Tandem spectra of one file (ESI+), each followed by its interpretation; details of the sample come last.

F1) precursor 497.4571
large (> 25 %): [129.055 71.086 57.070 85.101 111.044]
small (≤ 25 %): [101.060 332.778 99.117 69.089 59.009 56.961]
Composition C31H61O4+; not identified further. Likely class: Fatty Acyls.
Peaks: 57.070: C4H9+; 71.086: C5H11+; 85.101: C6H13+; 99.117: C7H15+; 101.060: C5H9O2+; 111.044: C6H7O2+; 129.055: C6H9O3+

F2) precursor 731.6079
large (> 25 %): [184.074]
Composition C41H84N2O6P+; not identified further. Likely class: Sphingolipids.
Peaks: 184.074: C5H15NO4P+

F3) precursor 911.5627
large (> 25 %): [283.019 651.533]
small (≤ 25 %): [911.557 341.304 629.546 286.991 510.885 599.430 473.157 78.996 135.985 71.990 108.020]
Lipid PI 38:3 (C47H85O13P, [M+Na]+); chains and positions are not fixed.
Peaks: 283.019: C6H13NaO9P+; 341.304: C21H41O3+; 629.546: C39H74NaO4+; 911.557: precursor

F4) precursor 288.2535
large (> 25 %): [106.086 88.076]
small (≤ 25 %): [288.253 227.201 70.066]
[M+H]+ of C16H33NO3: Lauryl diethanolamide, CCCCCCCCCCCC(=O)N(CCO)CCO, or an isomer much like it. Likely class: Fatty Acyls.
Possible structures for C16H33NO3 [M+H]+ (probability): 16% Lauryl diethanolamide, CCCCCCCCCCCC(=O)N(CCO)CCO; 84% other
Peaks: 88.076: C4H10NO+; 106.086: C4H12NO2+ (loss of C12H22O); 227.201: C14H27O2+ (loss of C2H7NO); 288.253: precursor

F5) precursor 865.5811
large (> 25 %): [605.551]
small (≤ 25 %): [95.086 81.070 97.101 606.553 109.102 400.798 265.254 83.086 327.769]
Lipid PI 36:1 (C45H85O13P, [M+H]+); chains and positions are not fixed.
Peaks: 81.070: C6H9+; 95.086: C7H11+; 97.101: C7H13+; 605.551: C39H73O4+

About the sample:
Organism: Homo sapiens
Mass spectrometer: Thermo Q Exactive Orbitrap
Run details: method: positive polarity, reversed-phase C18; material: LNCaP AI cells; extract: butanol-methanol (1:1); strain: LNCaP AI; chromatography: Reversed phase; Acquity CSH C18 (100 x 2.1mm, 1.7um)
Dataset: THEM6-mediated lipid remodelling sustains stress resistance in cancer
